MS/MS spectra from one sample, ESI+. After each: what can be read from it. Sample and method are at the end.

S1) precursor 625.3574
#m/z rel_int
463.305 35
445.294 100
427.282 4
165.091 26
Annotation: Ion formula C33H53O11+; adduct and structure open. Estimated probability 1.00. Eluted at 573 s.
Peak formulas, by exact mass: 463.305: C27H43O6+ (C6H10O5 lost); 445.294: C27H41O5+ (C6H12O6 lost); 165.091: C10H13O2+

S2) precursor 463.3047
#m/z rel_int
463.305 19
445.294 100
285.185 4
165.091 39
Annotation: Ion formula C27H43O6+; adduct and structure open. Estimated probability 0.96. May be an in-source fragment of S1. Eluted at 574 s.
Peak formulas, by exact mass: 463.305: precursor; 445.294: C27H41O5+ (H2O lost); 285.185: C19H25O2+ (C8H18O4 lost); 165.091: C10H13O2+

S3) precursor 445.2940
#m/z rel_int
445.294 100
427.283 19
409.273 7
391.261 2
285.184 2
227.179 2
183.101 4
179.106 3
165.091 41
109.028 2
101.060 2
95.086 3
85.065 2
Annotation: Ion formula C27H41O5+; adduct and structure open. Estimated probability 1.00. Eluted at 574 s.
Peak formulas, by exact mass: 445.294: precursor; 427.283: C27H39O4+ (H2O lost); 409.273: C27H37O3+ (2 H2O lost); 285.184: C19H25O2+ (C8H16O3 lost); 227.179: C17H23+; 183.101: C10H15O3+; 179.106: C11H15O2+; 165.091: C10H13O2+; 109.028: C6H5O2+; 101.060: C5H9O2+; 95.086: C7H11+; 85.065: C5H9O+

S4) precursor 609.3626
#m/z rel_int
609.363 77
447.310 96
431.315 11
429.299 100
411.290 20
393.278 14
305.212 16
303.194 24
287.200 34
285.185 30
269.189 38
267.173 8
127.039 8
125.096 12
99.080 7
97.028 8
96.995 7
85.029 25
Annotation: C33H53O10+; most likely C33H52O10 as [M+H]+. No structure assigned. Class: Steroids and steroid derivatives. Estimated probability 0.80. Eluted at 575 s.
Peak formulas, by exact mass: 609.363: precursor; 447.310: C27H43O5+ (C6H10O5 lost); 431.315: C27H43O4+ (C6H10O6 lost); 429.299: C27H41O4+ (C6H12O6 lost); 411.290: C27H39O3+ (C6H14O7 lost); 305.212: C19H29O3+; 303.194: C19H27O3+; 287.200: C19H27O2+; 285.185: C19H25O2+; 269.189: C19H25O+; 127.039: C6H7O3+; 125.096: C8H13O+; 99.080: C6H11O+; 97.028: C5H5O2+; 85.029: C4H5O2+

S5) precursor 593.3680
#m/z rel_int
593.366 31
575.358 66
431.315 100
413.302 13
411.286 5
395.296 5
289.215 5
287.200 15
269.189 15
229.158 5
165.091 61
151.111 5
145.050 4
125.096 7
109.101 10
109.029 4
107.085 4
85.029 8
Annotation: C33H53O9+; most likely C33H52O9 as [M+H]+. No structure assigned. Class: Steroids and steroid derivatives. Estimated probability 0.91. Eluted at 576 s.
Peak formulas, by exact mass: 593.366: precursor; 575.358: C33H51O8+ (H2O lost); 431.315: C27H43O4+ (C6H10O5 lost); 289.215: C19H29O2+; 287.200: C19H27O2+; 269.189: C19H25O+; 229.158: C16H21O+; 165.091: C10H13O2+; 151.111: C10H15O+; 145.050: C6H9O4+; 125.096: C8H13O+; 109.101: C8H13+; 109.029: C6H5O2+; 107.085: C8H11+; 85.029: C4H5O2+
Candidates for C33H52O9 [M+H]+, with the chance of each: CC1=C(CCC(C)COC2OC(CO)C(O)C(O)C2O)OC2CC3C4CCC5CC(O)CCC5(C)C4CC(=O)C3(C)C12, p=0.06; CC1=C(CCC(C)COC2OC(CO)C(O)C(O)C2O)OC2CC3C4CC=C5CC(O)CC(O)C5(C)C4CCC3(C)C12, p=0.05; CC1CCC2(OC1)OC1CC3C4CCC5CC(OC6OC(CO)C(O)C(O)C6O)CCC5(C)C4C(=O)CC3(C)C1C2C, p=0.03; none of these, p=0.86

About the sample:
Species: Solanum
Acquired on: Q Exactive Plus
Preparation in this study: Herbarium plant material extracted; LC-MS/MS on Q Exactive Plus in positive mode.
Material: herbarium plant specimen
Method: positive mode, Q Exactive Plus
Title: RFA Herbarium Solanum samples 2018
Keywords: Solanum, Herbarium
Repository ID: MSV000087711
